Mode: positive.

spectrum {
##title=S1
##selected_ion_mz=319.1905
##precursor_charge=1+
pico 165.0911 intens. 1000 C10H13O2+
pico 283.1692 intens. 246 C19H23O2+
pico 203.1071 intens. 216 C13H15O2+
pico 93.0699 intens. 164 C7H9+
pico 301.1800 intens. 151 C19H25O3+
pico 166.0944 intens. 145
pico 149.0963 intens. 143 C10H13O+
pico 177.0913 intens. 136 C11H13O2+
pico 97.0648 intens. 121 C6H9O+
pico 125.0964 intens. 102 C8H13O+
pico 95.0854 intens. 96 C7H11+
pico 189.0915 intens. 91 C12H13O2+
pico 284.1728 intens. 79
pico 67.0545 intens. 79 C5H7+
}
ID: Ion formula C19H27O4+; adduct and structure open. Eluted at 4.3 min.

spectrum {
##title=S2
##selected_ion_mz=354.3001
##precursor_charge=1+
pico 236.2373 intens. 1000 C16H30N+
pico 81.0701 intens. 407 C6H9+
pico 95.0856 intens. 309 C7H11+
pico 67.0546 intens. 303 C5H7+
pico 336.2904 intens. 223 C21H38NO2+
pico 135.1171 intens. 219 C10H15+
pico 93.0698 intens. 190 C7H9+
pico 121.1012 intens. 185 C9H13+
pico 109.1013 intens. 130 C8H13+
pico 237.2407 intens. 117
pico 107.0856 intens. 104 C8H11+
pico 79.0544 intens. 93 C6H7+
pico 69.0702 intens. 92 C5H9+
pico 99.0805 intens. 90 C6H11O+
}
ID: C21H40NO3+; most likely C21H39NO3 as [M+H]+. No structure assigned. Eluted at 4.3 min.

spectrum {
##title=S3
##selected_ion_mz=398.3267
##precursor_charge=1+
pico 280.2636 intens. 1000 C18H34NO+
pico 380.3168 intens. 316 C23H42NO3+
pico 81.0701 intens. 271 C6H9+
pico 381.3162 intens. 254
pico 109.1013 intens. 254 C8H13+
pico 281.2673 intens. 235
pico 95.0855 intens. 190 C7H11+
pico 380.1720 intens. 167
pico 101.0598 intens. 150 C5H9O2+
pico 111.0443 intens. 138 C6H7O2+
pico 71.0858 intens. 138 C5H11+
pico 69.0702 intens. 125 C5H9+
pico 121.1014 intens. 118 C9H13+
pico 277.1627 intens. 116
}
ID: Ion formula probably C23H44NO4+. Eluted at 4.3 min.

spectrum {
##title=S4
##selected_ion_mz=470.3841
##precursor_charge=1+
pico 381.3152 intens. 1000 C27H41O+
pico 399.3258 intens. 934 C27H43O2+
pico 417.3367 intens. 480 C27H45O3+
pico 382.3187 intens. 313
pico 400.3293 intens. 304
pico 145.1014 intens. 246 C11H13+
pico 109.1013 intens. 237 C8H13+
pico 363.3044 intens. 164
pico 418.3398 intens. 154
pico 81.0700 intens. 154 C6H9+
pico 253.1954 intens. 153 C19H25+
pico 255.2108 intens. 143 C19H27+
pico 159.1168 intens. 142 C12H15+
pico 227.1795 intens. 111 C17H23+
}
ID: C27H52NO5+; most likely C27H48O5 as [M+NH4]+. No structure assigned. Class: Steroids and steroid derivatives. Eluted at 4.3 min.
Structure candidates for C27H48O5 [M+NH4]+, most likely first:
- 5beta-Bufol, CC(CCCC(C)(O)CO)C1CCC2C3C(O)CC4CC(O)CCC4(C)C3CC(O)C12C 0.14
- 5b-Cholestane-3a,7a,12a,24,25-pentol, CC(CCC(O)C(C)(C)O)C1CCC2C3C(O)CC4CC(O)CCC4(C)C3CC(O)C12C 0.08
- 5b-Cholestane-3a,7a,12a,23R,25-pentol, CC(CC(O)CC(C)(C)O)C1CCC2C3C(O)CC4CC(O)CCC4(C)C3CC(O)C12C 0.05
- 5beta-cholestane-3alpha,7alpha,12alpha,24,26-pentol, CC(CO)C(O)CCC(C)C1CCC2C3C(O)CC4CC(O)CCC4(C)C3CC(O)C12C 0.04
- something else 0.69

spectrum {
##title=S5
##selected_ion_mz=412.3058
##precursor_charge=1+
pico 294.2428 intens. 1000 C18H32NO2+
pico 295.2462 intens. 215
pico 95.0856 intens. 132 C7H11+
pico 81.0700 intens. 118 C6H9+
pico 118.0501 intens. 95 C4H8NO3+
pico 135.1170 intens. 90 C10H15+
pico 67.0546 intens. 89 C5H7+
pico 121.1014 intens. 84 C9H13+
pico 88.0394 intens. 72 C3H6NO2+
pico 114.0551 intens. 72 C5H8NO2+
pico 248.2373 intens. 52 C17H30N+
pico 394.2948 intens. 51 C23H40NO4+
pico 93.0699 intens. 50 C7H9+
pico 69.0701 intens. 50 C5H9+
}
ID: C23H42NO5+; most likely C23H41NO5 as [M+H]+. No structure assigned. Eluted at 4.4 min.

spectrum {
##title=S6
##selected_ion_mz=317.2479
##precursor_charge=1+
pico 81.0336 intens. 1000 C5H5O+
pico 67.0546 intens. 881 C5H7+
pico 317.2473 intens. 857 C21H33O2+ (precursor)
pico 123.0444 intens. 827 C7H7O2+
pico 71.0859 intens. 693 C5H11+
pico 95.0856 intens. 599 C7H11+
pico 81.0701 intens. 593 C6H9+
pico 83.0857 intens. 576 C6H11+
pico 69.0702 intens. 518 C5H9+
pico 109.1014 intens. 514 C8H13+
pico 254.2114 intens. 507
pico 79.0545 intens. 504 C6H7+
pico 107.0856 intens. 476 C8H11+
pico 203.1435 intens. 453 C14H19O+
}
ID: Ion formula C21H33O2+; adduct and structure open. Eluted at 4.4 min.
Structure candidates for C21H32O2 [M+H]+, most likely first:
- CCCCCC(=O)C=CC=CCCCCCCCc1ccco1 (in silico) 0.11
- something else 0.89

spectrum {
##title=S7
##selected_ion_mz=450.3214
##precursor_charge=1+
pico 414.3002 intens. 1000 C26H40NO3+
pico 339.2685 intens. 417 C24H35O+
pico 76.0395 intens. 410 C2H6NO2+
pico 321.2579 intens. 322 C24H33+
pico 415.3033 intens. 321
pico 215.1793 intens. 248 C16H23+
pico 161.1325 intens. 241 C12H17+
pico 95.0855 intens. 214 C7H11+
pico 135.1169 intens. 199 C10H15+
pico 158.0813 intens. 171 C7H12NO3+
pico 121.1013 intens. 166 C9H13+
pico 107.0855 intens. 160 C8H11+
pico 149.1327 intens. 158 C11H17+
pico 201.1643 intens. 154 C15H21+
}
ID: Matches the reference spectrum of Glycoursodeoxycholic acid. Formula C26H43NO5, ion [M+H]+, structure CC(CCC(=O)NCC(=O)O)C1CCC2C3C(O)CC4CC(O)CCC4(C)C3CCC12C. The isomer glycodeoxycholic acid (CC(CCC(=O)NCC(=O)O)C1CCC2C3CCC4CC(O)CCC4(C)C3CC(O)C12C) fits about as well. Class: Lipids and lipid-like molecules > Steroids and steroid derivatives. Eluted at 4.4 min.

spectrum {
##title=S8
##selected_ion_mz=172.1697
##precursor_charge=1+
pico 172.1696 intens. 1000 C10H22NO+ (precursor)
pico 100.1121 intens. 731 C6H14N+
pico 142.1466 intens. 496
pico 150.0143 intens. 260
pico 88.0757 intens. 219 C4H10NO+
pico 122.0194 intens. 165
pico 128.1437 intens. 132 C8H18N+
pico 113.1074 intens. 120
pico 72.0446 intens. 108 C3H6NO+
pico 89.0710 intens. 107
pico 109.1013 intens. 96 C8H13+
pico 148.9770 intens. 96
pico 86.0965 intens. 96 C5H12N+
pico 102.0915 intens. 88 C5H12NO+
}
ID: C10H22NO+; most likely C10H21NO as [M+H]+. No structure assigned. Eluted at 4.5 min.
Structure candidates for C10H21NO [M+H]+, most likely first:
- N,N-Dimethyloctanamide, CCCCCCCC(=O)N(C)C 0.08
- N-pentylpentanamide, CCCCCNC(=O)CCCC 0.05
- Decanamide, CCCCCCCCCC(N)=O 0.05
- something else 0.82

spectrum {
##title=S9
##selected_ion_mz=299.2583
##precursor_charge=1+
pico 97.1012 intens. 1000 C7H13+
pico 83.0856 intens. 890 C6H11+
pico 69.0702 intens. 796 C5H9+
pico 245.2264 intens. 594 C18H29+
pico 111.1170 intens. 542 C8H15+
pico 263.2369 intens. 537 C18H31O+
pico 81.0700 intens. 505 C6H9+
pico 95.0855 intens. 458 C7H11+
pico 109.1013 intens. 371 C8H13+
pico 133.1015 intens. 305 C10H13+
pico 57.0703 intens. 271 C4H9+
pico 147.1170 intens. 252 C11H15+
pico 175.1483 intens. 232
pico 55.0547 intens. 232 C4H7+
}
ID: Ion formula C18H35O3+; adduct and structure open. Eluted at 4.6 min.

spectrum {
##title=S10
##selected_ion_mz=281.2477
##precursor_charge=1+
pico 97.1013 intens. 1000 C7H13+
pico 69.0702 intens. 941 C5H9+
pico 83.0857 intens. 801 C6H11+
pico 95.0856 intens. 670 C7H11+
pico 81.0700 intens. 619 C6H9+
pico 245.2263 intens. 574 C18H29+
pico 109.1013 intens. 500 C8H13+
pico 111.1170 intens. 443 C8H15+
pico 263.2370 intens. 429 C18H31O+
pico 57.0704 intens. 396 C4H9+
pico 55.0547 intens. 386 C4H7+
pico 133.1015 intens. 339 C10H13+
pico 147.1171 intens. 337 C11H15+
pico 93.0699 intens. 296 C7H9+
}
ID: Ion formula C18H33O2+; adduct and structure open. Class: Fatty Acyls. Eluted at 4.6 min.

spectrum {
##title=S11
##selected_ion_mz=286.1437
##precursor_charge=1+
pico 201.0551 intens. 1000 C12H9O3+ from *C(=O)C=CC=Cc1ccc2c(c1)OCO2
pico 286.1437 intens. 690 C17H20NO3+ (precursor)
pico 135.0443 intens. 195 C8H7O2+
pico 202.0584 intens. 138
pico 112.0758 intens. 73 C6H10NO+ from *C(=O)N1CCCCC1
pico 86.0965 intens. 63 C5H12N+ from *N1CCCCC1
pico 171.0441 intens. 55 C11H7O2+
pico 143.0494 intens. 46 C10H7O+
pico 173.0600 intens. 40 C11H9O2+ from *C=CC=Cc1ccc2c(c1)OCO2
pico 84.0809 intens. 37 C5H10N+ tetrahydropyridinium (piperidine type)
pico 115.0543 intens. 33 C9H7+
pico 69.0702 intens. 32 C5H9+
}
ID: [M+H]+ of Piperine (C17H19NO3); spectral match. O=C(C=CC=Cc1ccc2c(c1)OCO2)N1CCCCC1. Class: Alkaloids and derivatives. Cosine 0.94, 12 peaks. Eluted at 4.6 min.

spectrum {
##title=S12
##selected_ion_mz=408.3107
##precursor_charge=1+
pico 309.2577 intens. 1000 C23H33+
pico 355.2632 intens. 573 C24H35O2+
pico 145.1014 intens. 482 C11H13+
pico 373.2736 intens. 385 C24H37O3+
pico 310.2610 intens. 267
pico 337.2525 intens. 216 C24H33O+
pico 356.2665 intens. 159
pico 149.1326 intens. 156 C11H17+
pico 374.2771 intens. 119
pico 199.1486 intens. 101 C15H19+
pico 215.1795 intens. 100 C16H23+
pico 95.0855 intens. 97 C7H11+
pico 391.2840 intens. 96 C24H39O4+
pico 319.2421 intens. 92
}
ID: Tentative: 12-Ketolithocholic acid (C24H38O4, [M+NH4]+), CC(CCC(=O)O)C1CCC2C3CCC4CC(O)CCC4(C)C3CC(=O)C12C, or a close isomer. Belongs to Steroids and steroid derivatives. Eluted at 4.7 min.

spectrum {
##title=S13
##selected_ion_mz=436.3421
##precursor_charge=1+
pico 436.3429 intens. 1000 C26H46NO4+ (precursor)
pico 160.0969 intens. 663 C7H14NO3+
pico 149.0234 intens. 583 C8H5O3+
pico 97.0649 intens. 479 C6H9O+
pico 149.0964 intens. 475 C10H13O+
pico 95.0855 intens. 470 C7H11+
pico 165.0910 intens. 466 C10H13O2+
pico 99.0441 intens. 448 C5H7O2+
pico 81.0702 intens. 371 C6H9+
pico 99.0805 intens. 339 C6H11O+
pico 89.0598 intens. 337
pico 109.1014 intens. 336 C8H13+
pico 309.2575 intens. 320 C23H33+
pico 93.0700 intens. 311 C7H9+
}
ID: Ion formula C26H46NO4+; adduct and structure open. Eluted at 4.7 min.

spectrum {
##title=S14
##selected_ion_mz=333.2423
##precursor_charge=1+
pico 121.1012 intens. 1000 C9H13+
pico 225.1098 intens. 939
pico 91.8893 intens. 814
pico 149.0961 intens. 804 C10H13O+
pico 109.1013 intens. 800 C8H13+
pico 93.0698 intens. 755 C7H9+
pico 95.0855 intens. 649 C7H11+
pico 97.0649 intens. 609 C6H9O+
pico 123.0805 intens. 589 C8H11O+
pico 150.0991 intens. 566
pico 99.0441 intens. 560 C5H7O2+
pico 83.0857 intens. 551 C6H11+
pico 90.9766 intens. 494
pico 81.0699 intens. 492 C6H9+
}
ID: Ion formula C21H33O3+; adduct and structure open. Eluted at 4.7 min.
Structure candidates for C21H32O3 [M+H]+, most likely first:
- oxymetholone, CC12CC(=CO)C(=O)CC1CCC1C2CCC2(C)C1CCC2(C)O 0.26
- something else 0.74

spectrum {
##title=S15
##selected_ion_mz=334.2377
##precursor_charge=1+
pico 334.2376 intens. 1000 C20H32NO3+ (precursor)
pico 86.0965 intens. 612 C5H12N+
pico 123.0442 intens. 48 C7H7O2+
pico 87.0998 intens. 35
pico 95.0856 intens. 24
pico 99.0805 intens. 23
pico 81.0701 intens. 22
pico 67.0545 intens. 21
pico 109.1012 intens. 21
pico 135.1172 intens. 17
pico 71.0858 intens. 16
pico 121.1013 intens. 14
pico 112.0759 intens. 14
}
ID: Ion formula C20H32NO3+; adduct and structure open. Eluted at 4.7 min.

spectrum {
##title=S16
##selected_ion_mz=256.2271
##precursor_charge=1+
pico 95.0855 intens. 1000 C7H11+
pico 69.0702 intens. 891 C5H9+
pico 81.0701 intens. 799 C6H9+
pico 147.1172 intens. 752
pico 97.1012 intens. 706 C7H13+
pico 83.0856 intens. 606 C6H11+
pico 121.1013 intens. 529 C9H13+
pico 203.1799 intens. 468 C15H23+
pico 229.1433 intens. 458
pico 109.1014 intens. 456 C8H13+
pico 111.1169 intens. 388 C8H15+
pico 67.0546 intens. 381 C5H7+
pico 123.1169 intens. 378 C9H15+
pico 240.0969 intens. 341
}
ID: Ion formula C15H30NO2+; adduct and structure open. Eluted at 4.8 min.

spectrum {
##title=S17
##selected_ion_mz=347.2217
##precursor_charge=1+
pico 165.0911 intens. 1000 C10H13O2+
pico 203.1070 intens. 533 C13H15O2+
pico 249.1851 intens. 293 C16H25O2+
pico 329.2109 intens. 265 C21H29O3+
pico 295.2267 intens. 225
pico 347.2209 intens. 220 C21H31O4+ (precursor)
pico 81.0701 intens. 163 C6H9+
pico 311.2006 intens. 161 C21H27O2+
pico 121.1016 intens. 153 C9H13+
pico 177.0914 intens. 150 C11H13O2+
pico 159.1168 intens. 136 C12H15+
pico 107.0856 intens. 126 C8H11+
pico 205.1227 intens. 124 C13H17O2+
pico 166.0944 intens. 122
}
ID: Ion formula C21H31O4+; adduct and structure open. Eluted at 4.8 min.

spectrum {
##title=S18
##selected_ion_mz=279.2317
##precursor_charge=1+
pico 81.0700 intens. 1000 C6H9+
pico 95.0856 intens. 993 C7H11+
pico 135.0807 intens. 834 C9H11O+
pico 279.2317 intens. 706 C18H31O2+ (precursor)
pico 67.0546 intens. 617 C5H7+
pico 107.0856 intens. 553 C8H11+
pico 109.1013 intens. 495 C8H13+
pico 71.0858 intens. 450 C5H11+
pico 147.1169 intens. 380 C11H15+
pico 149.0237 intens. 340
pico 99.0805 intens. 299 C6H11O+
pico 83.0856 intens. 207 C6H11+
pico 69.0338 intens. 202 C4H5O+
pico 69.0701 intens. 201 C5H9+
}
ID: Ion formula C18H31O2+; adduct and structure open. Eluted at 4.8 min.

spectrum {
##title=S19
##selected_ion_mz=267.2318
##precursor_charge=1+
pico 95.0855 intens. 1000 C7H11+
pico 109.1013 intens. 745 C8H13+
pico 81.0701 intens. 704 C6H9+
pico 135.1172 intens. 425 C10H15+
pico 67.0546 intens. 363 C5H7+
pico 83.0856 intens. 360 C6H11+
pico 121.1014 intens. 346 C9H13+
pico 149.1328 intens. 327 C11H17+
pico 93.0699 intens. 286 C7H9+
pico 69.0702 intens. 252 C5H9+
pico 123.1169 intens. 247 C9H15+
pico 97.1012 intens. 208 C7H13+
pico 267.2317 intens. 206 C17H31O2+ (precursor)
pico 226.2531 intens. 195
}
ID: Ion formula C17H31O2+; adduct and structure open. Eluted at 4.8 min.

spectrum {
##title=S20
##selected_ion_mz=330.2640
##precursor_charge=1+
pico 81.0700 intens. 1000 C6H9+
pico 95.0856 intens. 950 C7H11+
pico 279.2320 intens. 941
pico 67.0546 intens. 697 C5H7+
pico 121.1014 intens. 567 C9H13+
pico 109.1012 intens. 551 C8H13+
pico 93.0699 intens. 517 C7H9+
pico 107.0856 intens. 469 C8H11+
pico 277.2165 intens. 446 C18H29O2+
pico 97.1012 intens. 367 C7H13+
pico 69.0702 intens. 360 C5H9+
pico 295.2260 intens. 359
pico 155.1068 intens. 349 C9H15O2+
pico 135.1171 intens. 336 C10H15+
}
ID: Ion formula C18H36NO4+; adduct and structure open. Eluted at 4.8 min.
